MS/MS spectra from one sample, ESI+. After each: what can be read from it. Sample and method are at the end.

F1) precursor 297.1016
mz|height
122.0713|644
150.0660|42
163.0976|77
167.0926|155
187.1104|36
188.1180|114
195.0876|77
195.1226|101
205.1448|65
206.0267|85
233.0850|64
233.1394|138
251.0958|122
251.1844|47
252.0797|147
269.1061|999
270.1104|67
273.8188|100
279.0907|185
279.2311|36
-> Ion formula probably C12H17N4O3S+. (p = 0.81). Retention time: 109 s.
Fragment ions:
  279.0907 C12H15N4O2S+ (loss of H2O)
  269.1061 C11H17N4O2S+ (loss of CO)
  252.0797 C11H14N3O2S+ (loss of CH3NO)
  251.0958 C11H15N4OS+ (loss of CH2O2)
  233.1394 C12H17N4O+ (loss of O2S)
  233.0850 C11H13N4S+ (loss of CH2O2 + H2O)
  206.0267 C10H8NO2S+ (loss of C2H9N3O)
  205.1448 C11H17N4+ (loss of CO3S)
  188.1180 C11H14N3+
  167.0926 C7H11N4O+
  163.0976 C8H11N4+
  150.0660 C7H8N3O+
  122.0713 C6H8N3+

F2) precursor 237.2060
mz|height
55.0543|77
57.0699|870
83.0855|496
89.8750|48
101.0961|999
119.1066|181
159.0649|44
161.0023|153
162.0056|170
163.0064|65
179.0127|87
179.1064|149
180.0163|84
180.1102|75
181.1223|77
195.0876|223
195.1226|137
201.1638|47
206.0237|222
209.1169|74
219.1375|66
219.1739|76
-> Composition C12H29O4+; not identified further. Likely class: Organooxygen compounds. (p = 0.97). Retention time: 245 s.
Fragment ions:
  119.1066 C6H15O2+
  101.0961 C6H13O+
  83.0855 C6H11+
  57.0699 C4H9+
  55.0543 C4H7+

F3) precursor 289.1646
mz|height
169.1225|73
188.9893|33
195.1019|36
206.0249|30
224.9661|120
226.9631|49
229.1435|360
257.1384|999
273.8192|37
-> C14H25O6+; most likely C14H24O6 as [M+H]+. No structure assigned. (p = 0.94). Retention time: 1004 s.
Fragment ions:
  257.1384 C13H21O5+ (loss of CH4O)
  229.1435 C12H21O4+ (loss of C2H4O2)
  169.1225 C10H17O2+

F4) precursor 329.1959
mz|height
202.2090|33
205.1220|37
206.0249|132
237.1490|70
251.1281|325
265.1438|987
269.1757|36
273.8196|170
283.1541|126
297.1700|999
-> C17H29O6+; most likely C17H28O6 as [M+H]+. No structure assigned. (p = 0.96). Retention time: 1176 s.
Fragment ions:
  297.1700 C16H25O5+ (loss of CH4O)
  283.1541 C15H23O5+ (loss of C2H6O)
  265.1438 C15H21O4+ (loss of C2H8O2)
  251.1281 C14H19O4+ (loss of C3H10O2)
  237.1490 C14H21O3+ (loss of C3H8O3)

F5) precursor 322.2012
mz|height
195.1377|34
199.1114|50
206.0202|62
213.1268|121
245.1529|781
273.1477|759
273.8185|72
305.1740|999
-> Composition C18H28NO4+; not identified further. (p = 0.99). Retention time: 1309 s.
Fragment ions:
  305.1740 C18H25O4+ (loss of NH3)
  273.1477 C17H21O3+ (loss of CH7NO)
  245.1529 C16H21O2+ (loss of C2H7NO2)
  213.1268 C15H17O+

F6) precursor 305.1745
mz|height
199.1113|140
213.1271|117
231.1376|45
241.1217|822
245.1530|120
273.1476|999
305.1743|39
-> Composition C18H25O4+; not identified further. (p = 1.00). Retention time: 1338 s.
Fragment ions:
  305.1743 C18H25O4+ (precursor)
  273.1476 C17H21O3+ (loss of CH4O)
  245.1530 C16H21O2+ (loss of C2H4O2)
  241.1217 C16H17O2+ (loss of C2H8O2)
  231.1376 C15H19O2+ (loss of C3H6O2)
  213.1271 C15H17O+ (loss of C3H8O3)
  199.1113 C14H15O+

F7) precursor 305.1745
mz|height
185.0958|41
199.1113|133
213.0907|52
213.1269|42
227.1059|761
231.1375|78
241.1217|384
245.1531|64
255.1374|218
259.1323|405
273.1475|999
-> Composition C18H25O4+; not identified further. (p = 1.00). Retention time: 1374 s.
Fragment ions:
  273.1475 C17H21O3+ (loss of CH4O)
  259.1323 C16H19O3+ (loss of C2H6O)
  255.1374 C17H19O2+ (loss of CH6O2)
  245.1531 C16H21O2+ (loss of C2H4O2)
  241.1217 C16H17O2+ (loss of C2H8O2)
  231.1375 C15H19O2+ (loss of C3H6O2)
  227.1059 C15H15O2+ (loss of C3H10O2)
  213.1269 C15H17O+ (loss of C3H8O3)
  199.1113 C14H15O+
  185.0958 C13H13O+

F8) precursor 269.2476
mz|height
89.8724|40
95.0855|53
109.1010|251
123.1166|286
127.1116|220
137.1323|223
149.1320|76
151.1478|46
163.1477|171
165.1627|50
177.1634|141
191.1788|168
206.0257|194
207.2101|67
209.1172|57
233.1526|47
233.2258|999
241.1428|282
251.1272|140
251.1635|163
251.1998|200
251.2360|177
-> C17H33O2+; most likely C17H32O2 as [M+H]+. No structure assigned. (p = 0.91). Retention time: 1453 s.
Possible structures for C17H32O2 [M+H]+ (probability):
  CC1CC(C(C)(C)C2CCC(O)C(C)C2)CCC1O, p=0.07
  CC(O)CC1C(C)(O)CCC2C(C)(C)CCCC21C, p=0.06
  CCC1(O)CCC2C(C)(C)CCCC2(C)C1CCO, p=0.03
  not listed, p=0.84
Fragment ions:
  251.2360 C17H31O+ (loss of H2O)
  233.2258 C17H29+ (loss of 2 H2O)
  207.2101 C15H27+ (loss of C2H6O2)
  191.1788 C14H23+ (loss of C3H10O2)
  151.1478 C11H19+
  137.1323 C10H17+
  127.1116 C8H15O+
  123.1166 C9H15+
  109.1010 C8H13+
  95.0855 C7H11+

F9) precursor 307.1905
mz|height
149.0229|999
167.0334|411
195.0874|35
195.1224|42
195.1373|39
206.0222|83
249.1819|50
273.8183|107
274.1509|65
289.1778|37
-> C18H27O4+; most likely C18H26O4 as [M+H]+. No structure assigned. Likely class: Benzene and substituted derivatives. (p = 0.97). Retention time: 1461 s.
Fragment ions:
  167.0334 C8H7O4+
  149.0229 C8H5O3+

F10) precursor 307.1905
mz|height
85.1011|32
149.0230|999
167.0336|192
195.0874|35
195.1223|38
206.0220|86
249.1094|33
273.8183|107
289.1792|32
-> C18H27O4+; most likely C18H26O4 as [M+H]+. No structure assigned. Likely class: Benzene and substituted derivatives. (p = 0.98). Retention time: 1560 s.
Fragment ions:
  167.0336 C8H7O4+
  149.0230 C8H5O3+

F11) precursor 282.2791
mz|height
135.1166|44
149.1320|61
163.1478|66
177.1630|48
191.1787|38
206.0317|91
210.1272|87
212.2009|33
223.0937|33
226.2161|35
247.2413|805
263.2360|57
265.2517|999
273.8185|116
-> Composition C18H36NO+; not identified further. (p = 1.00). Retention time: 1827 s.
Fragment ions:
  265.2517 C18H33O+ (loss of NH3)
  247.2413 C18H31+ (loss of H2O + NH3)
  149.1320 C11H17+
  135.1166 C10H15+

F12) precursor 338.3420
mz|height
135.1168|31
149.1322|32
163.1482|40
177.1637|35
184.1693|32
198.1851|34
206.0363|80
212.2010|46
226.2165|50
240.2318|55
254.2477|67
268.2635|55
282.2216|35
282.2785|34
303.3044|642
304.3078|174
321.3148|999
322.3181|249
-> Composition C22H44NO+; not identified further. (p = 1.00). Retention time: 2225 s.
Fragment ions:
  321.3148 C22H41O+ (loss of NH3)
  303.3044 C22H39+ (loss of H2O + NH3)
  268.2635 C17H34NO+ (loss of C5H10)
  254.2477 C16H32NO+ (loss of C6H12)
  240.2318 C15H30NO+ (loss of C7H14)
  226.2165 C14H28NO+
  212.2010 C13H26NO+

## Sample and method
MS platform: LTQ Orbitrap
Run type: blank
Title: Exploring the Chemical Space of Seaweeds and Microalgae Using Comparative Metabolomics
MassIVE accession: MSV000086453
